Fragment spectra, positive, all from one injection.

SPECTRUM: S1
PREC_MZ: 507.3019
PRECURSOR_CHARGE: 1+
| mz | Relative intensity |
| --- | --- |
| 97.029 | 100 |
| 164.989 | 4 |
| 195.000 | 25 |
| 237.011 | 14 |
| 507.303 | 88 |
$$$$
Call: Unassigned. RT 394 s.

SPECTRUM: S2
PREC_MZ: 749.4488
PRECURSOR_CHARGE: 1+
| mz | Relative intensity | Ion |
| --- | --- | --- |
| 86.097 | 6 | C5H12N+ |
| 105.070 | 7 | C8H9+ |
| 120.081 | 100 | C8H10N+ |
| 174.128 | 34 | C12H16N+ |
| 188.144 | 28 | C13H18N+ |
| 220.097 | 5 | C12H14NO3+ |
| 234.149 | 5 | C14H20NO2+ |
| 242.212 | 8 | C14H28NO2+ |
| 274.144 | 11 | C16H20NO3+ |
| 305.186 | 31 | C17H25N2O3+ |
| 333.181 | 5 | C18H25N2O4+ |
| 359.233 | 15 | C21H31N2O3+ |
| 387.228 | 15 | C22H31N2O4+ |
| 389.280 | 18 | C23H37N2O3+ |
| 457.343 | 5 | C28H45N2O3+ |
| 485.339 | 7 | C29H45N2O4+ |
| 574.386 | 6 | C32H52N3O6+ |
| 721.454 | 31 | C41H61N4O7+ |
$$$$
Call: C42H61N4O8+; most likely C42H60N4O8 as [M+H]+. No structure assigned. Class: Peptidomimetics. (p = 0.94). RT 427 s.

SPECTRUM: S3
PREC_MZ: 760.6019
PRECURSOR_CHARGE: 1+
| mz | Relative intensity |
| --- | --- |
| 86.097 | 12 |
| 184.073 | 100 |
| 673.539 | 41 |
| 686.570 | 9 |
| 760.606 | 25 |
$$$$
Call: No annotation. RT 437 s.

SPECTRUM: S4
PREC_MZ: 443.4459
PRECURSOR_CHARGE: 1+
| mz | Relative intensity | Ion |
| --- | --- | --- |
| 81.070 | 55 | C6H9+ |
| 83.086 | 72 | C6H11+ |
| 85.065 | 6 | C5H9O+ |
| 85.101 | 16 | C6H13+ |
| 95.086 | 66 | C7H11+ |
| 97.101 | 100 | C7H13+ |
| 109.101 | 45 | C8H13+ |
| 111.117 | 55 | C8H15+ |
| 123.117 | 27 | C9H15+ |
| 125.133 | 21 | C9H17+ |
| 137.133 | 13 | C10H17+ |
| 139.148 | 6 | C10H19+ |
| 151.148 | 6 | C11H19+ |
| 389.414 | 7 | C28H53+ |
| 407.425 | 25 | C28H55O+ |
| 425.341 | 6 |  |
$$$$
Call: C28H59O3+; most likely C28H58O3 as [M+H]+. No structure assigned. Class: Fatty Acyls. (p = 0.99). RT 436 s.
Candidates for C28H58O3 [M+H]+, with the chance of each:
- octacosane-1,10,28-triol, OCCCCCCCCCCCCCCCCCCC(O)CCCCCCCCCO (0.17)
- octacosane-1,3,27-triol, CC(O)CCCCCCCCCCCCCCCCCCCCCCCC(O)CCO (0.06)
- not listed (0.77)

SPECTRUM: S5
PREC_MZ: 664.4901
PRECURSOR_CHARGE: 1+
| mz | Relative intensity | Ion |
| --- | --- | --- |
| 81.070 | 14 | C6H9+ |
| 83.086 | 9 | C6H11+ |
| 85.101 | 7 | C6H13+ |
| 95.086 | 21 | C7H11+ |
| 97.101 | 8 | C7H13+ |
| 109.101 | 13 | C8H13+ |
| 111.117 | 7 | C8H15+ |
| 123.117 | 7 | C9H15+ |
| 137.133 | 4 | C10H17+ |
| 268.263 | 6 | C17H34NO+ |
| 313.273 | 6 | C19H37O3+ |
| 467.374 | 5 | C28H51O5+ |
| 523.472 | 100 | C33H63O4+ |
$$$$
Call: PE 30:0, C35H70NO8P, [M+H]+; phosphatidylethanolamine by its class-specific fragments. Sum composition; the individual chains are not resolved. RT 406 s.

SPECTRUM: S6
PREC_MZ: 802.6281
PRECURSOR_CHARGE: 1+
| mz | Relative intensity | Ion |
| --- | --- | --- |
| 86.097 | 14 | C5H12N+ |
| 125.000 | 4 | C2H6O4P+ |
| 140.068 | 61 |  |
| 184.074 | 100 | C5H15NO4P+ |
| 377.306 | 4 | C24H41O3+ |
| 417.298 | 24 | C26H41O4+ |
| 681.544 | 90 | C37H78O8P+ |
| 685.537 | 8 |  |
| 715.553 | 21 |  |
| 740.612 | 10 |  |
| 802.624 | 46 | C45H89NO8P+ (precursor) |
$$$$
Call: phosphatidylcholine; PC 37:1; C45H88NO8P; [M+H]+. Only the total of carbons and double bonds is known. RT 422 s.

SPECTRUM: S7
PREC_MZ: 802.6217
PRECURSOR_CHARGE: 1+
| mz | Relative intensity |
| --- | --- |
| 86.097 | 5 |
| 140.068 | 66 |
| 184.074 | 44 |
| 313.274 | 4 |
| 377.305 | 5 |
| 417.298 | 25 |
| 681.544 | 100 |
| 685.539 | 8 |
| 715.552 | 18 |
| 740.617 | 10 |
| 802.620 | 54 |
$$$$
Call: Not annotated. RT 420 s.

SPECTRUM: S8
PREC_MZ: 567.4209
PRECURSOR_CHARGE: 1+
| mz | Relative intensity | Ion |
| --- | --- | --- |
| 81.070 | 25 |  |
| 93.070 | 50 | C7H9+ |
| 95.086 | 32 | C7H11+ |
| 105.070 | 42 | C8H9+ |
| 107.086 | 47 | C8H11+ |
| 119.086 | 100 | C9H11+ |
| 121.101 | 38 | C9H13+ |
| 131.086 | 26 | C10H11+ |
| 133.101 | 64 | C10H13+ |
| 135.117 | 27 | C10H15+ |
| 145.101 | 90 | C11H13+ |
| 157.101 | 43 | C12H13+ |
| 159.117 | 44 | C12H15+ |
| 169.101 | 26 | C13H13+ |
| 171.117 | 28 | C13H15+ |
| 173.133 | 30 | C13H17+ |
| 175.148 | 31 | C13H19+ |
| 197.132 | 32 | C15H17+ |
$$$$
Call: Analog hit: Zeaxanthin | CC(C=CC=C(C)C=CC1=C(C)CC(O)CC1(C)C)=CC=CC=C(C)C=CC=C(C)C=CC1=C(C)CC(O)CC1(C)C | [M+H]+ | delta -2.0157 | -H2. (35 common, 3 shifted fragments) Likely C40H54O2, observed as [M+H]+. Most simply two fewer hydrogens (one more ring or double bond), position undetermined. The link is tentative. RT 441 s.

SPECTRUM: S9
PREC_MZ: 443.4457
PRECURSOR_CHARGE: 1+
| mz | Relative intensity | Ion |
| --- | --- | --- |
| 81.070 | 55 | C6H9+ |
| 83.086 | 66 | C6H11+ |
| 85.065 | 7 | C5H9O+ |
| 85.101 | 13 | C6H13+ |
| 95.086 | 64 | C7H11+ |
| 97.101 | 100 | C7H13+ |
| 109.101 | 42 | C8H13+ |
| 111.117 | 52 | C8H15+ |
| 123.117 | 24 | C9H15+ |
| 125.133 | 19 | C9H17+ |
| 137.133 | 12 | C10H17+ |
| 139.148 | 5 | C10H19+ |
| 151.148 | 5 | C11H19+ |
| 389.414 | 7 | C28H53+ |
| 407.425 | 25 | C28H55O+ |
$$$$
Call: C28H59O3+; most likely C28H58O3 as [M+H]+. No structure assigned. Class: Fatty Acyls. (p = 0.99). RT 442 s.
Candidates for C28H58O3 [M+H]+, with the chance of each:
- octacosane-1,10,28-triol, OCCCCCCCCCCCCCCCCCCC(O)CCCCCCCCCO (0.17)
- octacosane-1,3,27-triol, CC(O)CCCCCCCCCCCCCCCCCCCCCCCC(O)CCO (0.06)
- not listed (0.77)

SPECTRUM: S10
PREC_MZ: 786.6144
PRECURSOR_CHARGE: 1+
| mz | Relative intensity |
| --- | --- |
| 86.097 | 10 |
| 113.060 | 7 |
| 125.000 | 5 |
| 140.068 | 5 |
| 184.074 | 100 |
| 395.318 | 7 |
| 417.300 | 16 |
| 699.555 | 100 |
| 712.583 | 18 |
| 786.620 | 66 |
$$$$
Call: No confident match or formula. RT 398 s.

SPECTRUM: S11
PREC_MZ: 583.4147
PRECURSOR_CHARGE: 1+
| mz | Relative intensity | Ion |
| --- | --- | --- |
| 81.070 | 15 | C6H9+ |
| 93.070 | 27 | C7H9+ |
| 105.070 | 25 | C8H9+ |
| 107.086 | 19 | C8H11+ |
| 119.086 | 34 | C9H11+ |
| 121.101 | 17 | C9H13+ |
| 133.101 | 27 | C10H13+ |
| 143.086 | 13 | C11H11+ |
| 145.101 | 33 | C11H13+ |
| 147.081 | 21 | C10H11O+ |
| 157.101 | 27 | C12H13+ |
| 159.117 | 23 | C12H15+ |
| 165.091 | 59 | C10H13O2+ |
| 171.117 | 14 | C13H15+ |
| 183.117 | 12 | C14H15+ |
| 203.143 | 28 | C14H19O+ |
| 209.133 | 15 | C16H17+ |
| 221.154 | 100 | C14H21O2+ |
$$$$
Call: C40H55O3+; most likely C40H54O3 as [M+H]+. No structure assigned. Class: Prenol lipids. (p = 0.78). RT 399 s.

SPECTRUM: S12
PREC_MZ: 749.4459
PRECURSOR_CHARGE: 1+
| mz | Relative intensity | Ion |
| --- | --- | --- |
| 86.097 | 7 | C5H12N+ |
| 105.070 | 9 | C8H9+ |
| 120.081 | 100 | C8H10N+ |
| 174.128 | 25 | C12H16N+ |
| 188.144 | 32 | C13H18N+ |
| 220.097 | 5 | C12H14NO3+ |
| 234.148 | 5 | C14H20NO2+ |
| 242.211 | 7 | C14H28NO2+ |
| 274.144 | 9 | C16H20NO3+ |
| 305.186 | 27 | C17H25N2O3+ |
| 333.182 | 5 | C18H25N2O4+ |
| 359.234 | 11 | C21H31N2O3+ |
| 387.229 | 11 | C22H31N2O4+ |
| 389.281 | 15 | C23H37N2O3+ |
| 457.344 | 4 | C28H45N2O3+ |
| 485.338 | 6 | C29H45N2O4+ |
| 574.386 | 5 | C32H52N3O6+ |
| 721.454 | 30 | C41H61N4O7+ |
$$$$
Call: C42H61N4O8+; most likely C42H60N4O8 as [M+H]+. No structure assigned. Class: Peptidomimetics. (p = 0.93). RT 425 s.

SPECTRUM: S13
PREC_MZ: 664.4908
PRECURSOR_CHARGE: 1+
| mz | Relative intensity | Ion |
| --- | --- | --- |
| 81.070 | 12 | C6H9+ |
| 83.086 | 9 | C6H11+ |
| 85.101 | 11 | C6H13+ |
| 95.086 | 22 | C7H11+ |
| 97.101 | 8 | C7H13+ |
| 109.101 | 13 | C8H13+ |
| 111.117 | 7 | C8H15+ |
| 123.117 | 7 | C9H15+ |
| 137.133 | 5 | C10H17+ |
| 523.472 | 100 | C33H63O4+ |
$$$$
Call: [M+H]+ of PE 30:0, C35H70NO8P (rule-based lipid annotation). Sum composition; the individual chains are not resolved. RT 426 s.

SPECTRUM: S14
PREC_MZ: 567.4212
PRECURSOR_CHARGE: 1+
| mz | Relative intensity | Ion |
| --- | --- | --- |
| 81.070 | 31 | C6H9+ |
| 93.070 | 58 | C7H9+ |
| 95.086 | 37 | C7H11+ |
| 105.070 | 42 | C8H9+ |
| 107.086 | 41 | C8H11+ |
| 109.101 | 31 | C8H13+ |
| 119.086 | 100 | C9H11+ |
| 121.101 | 35 | C9H13+ |
| 133.101 | 67 | C10H13+ |
| 135.117 | 25 | C10H15+ |
| 145.101 | 83 | C11H13+ |
| 157.101 | 39 | C12H13+ |
| 159.117 | 44 | C12H15+ |
| 171.117 | 33 | C13H15+ |
| 173.133 | 27 | C13H17+ |
| 175.148 | 32 | C13H19+ |
| 183.117 | 25 | C14H15+ |
| 197.132 | 26 | C15H17+ |
$$$$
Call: Composition C40H55O2+; not identified further. Class: Prenol lipids. (p = 1.00). RT 427 s.

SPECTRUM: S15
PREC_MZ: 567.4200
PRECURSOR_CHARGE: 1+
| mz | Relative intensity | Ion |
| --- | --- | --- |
| 81.070 | 26 | C6H9+ |
| 93.070 | 51 | C7H9+ |
| 95.086 | 35 | C7H11+ |
| 105.070 | 45 | C8H9+ |
| 107.086 | 50 | C8H11+ |
| 109.101 | 27 | C8H13+ |
| 119.086 | 100 | C9H11+ |
| 121.101 | 39 | C9H13+ |
| 131.086 | 30 | C10H11+ |
| 133.101 | 66 | C10H13+ |
| 135.117 | 28 | C10H15+ |
| 145.101 | 88 | C11H13+ |
| 157.101 | 44 | C12H13+ |
| 159.117 | 49 | C12H15+ |
| 171.117 | 33 | C13H15+ |
| 173.133 | 30 | C13H17+ |
| 175.148 | 33 | C13H19+ |
| 197.133 | 30 | C15H17+ |
$$$$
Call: Composition C40H55O2+; not identified further. Class: Prenol lipids. (p = 1.00). RT 415 s.

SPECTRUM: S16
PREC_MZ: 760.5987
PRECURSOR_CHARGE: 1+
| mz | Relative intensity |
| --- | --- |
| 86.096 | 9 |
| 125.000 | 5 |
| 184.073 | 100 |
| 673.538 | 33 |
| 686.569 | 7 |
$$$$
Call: No annotation. RT 407 s.

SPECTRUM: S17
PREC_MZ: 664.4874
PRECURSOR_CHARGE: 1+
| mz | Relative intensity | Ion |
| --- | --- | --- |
| 81.070 | 17 | C6H9+ |
| 83.086 | 10 | C6H11+ |
| 85.101 | 8 | C6H13+ |
| 95.086 | 24 | C7H11+ |
| 97.101 | 8 | C7H13+ |
| 109.101 | 13 | C8H13+ |
| 111.117 | 7 | C8H15+ |
| 123.117 | 7 | C9H15+ |
| 137.133 | 4 | C10H17+ |
| 229.144 | 4 | C12H21O4+ |
| 268.264 | 5 | C17H34NO+ |
| 313.273 | 7 | C19H37O3+ |
| 467.372 | 5 | C28H51O5+ |
| 523.471 | 100 | C33H63O4+ |
| 623.403 | 5 |  |
$$$$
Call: Composition C35H71NO8P+; not identified further. Class: Glycerophospholipids. (p = 1.00). RT 406 s.

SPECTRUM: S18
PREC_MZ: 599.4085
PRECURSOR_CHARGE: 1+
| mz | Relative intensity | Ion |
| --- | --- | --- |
| 93.070 | 46 | C7H9+ |
| 95.086 | 31 | C7H11+ |
| 105.070 | 32 | C8H9+ |
| 107.086 | 31 | C8H11+ |
| 109.101 | 33 | C8H13+ |
| 119.086 | 55 | C9H11+ |
| 121.101 | 53 | C9H13+ |
| 133.065 | 85 | C9H9O+ |
| 133.101 | 31 | C10H13+ |
| 145.101 | 67 | C11H13+ |
| 157.102 | 46 | C12H13+ |
| 159.117 | 40 | C12H15+ |
| 167.107 | 100 |  |
| 171.117 | 37 | C13H15+ |
| 173.133 | 27 | C13H17+ |
| 189.128 | 33 | C13H17O+ |
| 197.133 | 25 | C15H17+ |
| 203.143 | 63 | C14H19O+ |
$$$$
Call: Level 3: related to the [M+H]+ ion of Astaxanthin, CC(C=CC=C(C)C=CC1C(C)C(=O)C(=O)CC1(C)C)=CC=CC=C(C)C=CC=C(C)C=CC1C(C)C(=O)C(=O)CC1(C)C, with +H2 (+2.0157 Da). (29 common, 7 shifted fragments) Likely C40H54O4, observed as [M+H]+. The scaffold is a hypothesis. RT 426 s.

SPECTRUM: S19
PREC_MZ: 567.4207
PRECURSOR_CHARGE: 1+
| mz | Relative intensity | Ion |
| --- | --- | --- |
| 81.070 | 30 | C6H9+ |
| 93.070 | 53 | C7H9+ |
| 95.086 | 34 | C7H11+ |
| 105.070 | 49 | C8H9+ |
| 107.086 | 46 | C8H11+ |
| 109.101 | 29 | C8H13+ |
| 119.086 | 100 | C9H11+ |
| 121.101 | 28 | C9H13+ |
| 131.086 | 26 | C10H11+ |
| 133.101 | 60 | C10H13+ |
| 135.117 | 26 | C10H15+ |
| 143.086 | 23 | C11H11+ |
| 145.101 | 89 | C11H13+ |
| 157.102 | 49 | C12H13+ |
| 159.117 | 44 | C12H15+ |
| 171.117 | 31 | C13H15+ |
| 175.148 | 28 | C13H19+ |
| 197.133 | 27 | C15H17+ |
$$$$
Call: Composition C40H55O2+; not identified further. Class: Prenol lipids. (p = 1.00). RT 421 s.

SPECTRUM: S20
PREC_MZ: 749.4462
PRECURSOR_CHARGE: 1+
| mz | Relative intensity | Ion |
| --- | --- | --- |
| 86.097 | 7 | C5H12N+ |
| 105.070 | 8 | C8H9+ |
| 120.081 | 100 | C8H10N+ |
| 174.128 | 37 | C12H16N+ |
| 184.074 | 6 |  |
| 188.143 | 25 | C13H18N+ |
| 234.149 | 6 | C14H20NO2+ |
| 242.212 | 7 | C14H28NO2+ |
| 274.145 | 11 | C16H20NO3+ |
| 305.186 | 34 | C17H25N2O3+ |
| 359.234 | 16 | C21H31N2O3+ |
| 386.270 | 5 | C24H36NO3+ |
| 387.228 | 16 | C22H31N2O4+ |
| 389.281 | 21 | C23H37N2O3+ |
| 457.344 | 6 | C28H45N2O3+ |
| 485.339 | 11 | C29H45N2O4+ |
| 574.391 | 6 | C37H52NO4+ |
| 721.453 | 35 | C41H61N4O7+ |
$$$$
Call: C42H61N4O8+; most likely C42H60N4O8 as [M+H]+. No structure assigned. Class: Peptidomimetics. (p = 0.93). RT 431 s.

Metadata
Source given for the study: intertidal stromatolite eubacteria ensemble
Mass spectrometer: Q Exactive
Preparation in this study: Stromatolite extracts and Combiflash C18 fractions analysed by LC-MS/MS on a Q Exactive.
Run details: material: stromatolite; flag: 7; setting: intertidal pool
Study: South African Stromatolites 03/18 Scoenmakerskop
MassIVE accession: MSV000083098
